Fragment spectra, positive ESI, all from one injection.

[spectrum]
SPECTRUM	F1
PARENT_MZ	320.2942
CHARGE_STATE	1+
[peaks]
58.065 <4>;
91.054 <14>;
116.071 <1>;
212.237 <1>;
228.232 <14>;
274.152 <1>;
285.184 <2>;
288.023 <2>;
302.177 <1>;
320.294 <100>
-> Likely formula C21H38NO ([M]+, ion C21H38NO+). Likely class: Benzene and substituted derivatives. Confidence 0.93. Elutes at 15.7 min.
Peak formulas, by exact mass: 320.294 = C21H38NO+ (precursor) | 228.232 = C14H30NO+ (C7H8 lost) | 212.237 = C14H30N+ | 91.054 = C7H7+ | 58.065 = C3H8N+
Candidates for C21H38NO [M]+, with the chance of each: benzyl-(12-hydroxydodecyl)-dimethylazanium, C[N+](C)(CCCCCCCCCCCCO)Cc1ccccc1: 48% | benzyl-(2-hydroxydodecyl)-dimethylazanium, CCCCCCCCCCC(O)C[N+](C)(C)Cc1ccccc1: 12% | benzyl-(11-hydroxydodecyl)-dimethylazanium, CC(O)CCCCCCCCCC[N+](C)(C)Cc1ccccc1: 10% | not listed: 30%

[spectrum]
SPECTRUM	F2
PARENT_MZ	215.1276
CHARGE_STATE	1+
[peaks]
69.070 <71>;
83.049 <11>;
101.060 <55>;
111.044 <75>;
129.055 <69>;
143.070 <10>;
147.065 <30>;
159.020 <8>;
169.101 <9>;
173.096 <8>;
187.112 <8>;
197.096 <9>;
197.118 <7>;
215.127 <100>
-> Ion formula C11H19O4+; adduct and structure open. Confidence 0.99. Elutes at 15.8 min.
Peak formulas, by exact mass: 215.127 = C11H19O4+ (precursor) | 197.118 = C11H17O3+ (H2O lost) | 147.065 = C6H11O4+ (C5H8 lost) | 143.070 = C7H11O3+ (C4H8O lost) | 129.055 = C6H9O3+ (C5H10O lost) | 111.044 = C6H7O2+ | 101.060 = C5H9O2+ | 83.049 = C5H7O+ | 69.070 = C5H9+

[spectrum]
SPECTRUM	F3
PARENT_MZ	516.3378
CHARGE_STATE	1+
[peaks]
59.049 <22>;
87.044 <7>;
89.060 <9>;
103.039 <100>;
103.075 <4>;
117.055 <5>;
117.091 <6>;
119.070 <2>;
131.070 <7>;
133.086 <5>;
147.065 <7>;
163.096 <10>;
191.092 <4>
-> Likely formula C23H46O11 ([M+NH4]+, ion C23H50NO11+). Likely class: Carboxylic acids and derivatives. Confidence 0.96. Elutes at 15.8 min.
Peak formulas, by exact mass: 191.092 = C8H15O5+ | 163.096 = C7H15O4+ | 147.065 = C6H11O4+ | 133.086 = C6H13O3+ | 131.070 = C6H11O3+ | 117.091 = C6H13O2+ | 117.055 = C5H9O3+ | 103.039 = C4H7O3+ | 89.060 = C4H9O2+ | 87.044 = C4H7O2+ | 59.049 = C3H7O+
Candidates for C23H46O11 [M+NH4]+, with the chance of each: COCCOCCOCCOCCOCCOCCOCCOCCOCC(=O)OC(C)(C)C: 48% | CCC(C)COCCOCCOCCOCCOCCOCCOCCOCCOCC(=O)O: 3% | CCCCCOCCOCCOCCOCCOCCOCCOCCOCCOCC(=O)O: 3% | not listed: 46%

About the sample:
Instrument: Q Exactive HF
Material: river surface water
Setting: river, Luxembourg monitoring
Extract: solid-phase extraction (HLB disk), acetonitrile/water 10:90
Method: LC-HRMS Q Exactive HF, positive mode
Project: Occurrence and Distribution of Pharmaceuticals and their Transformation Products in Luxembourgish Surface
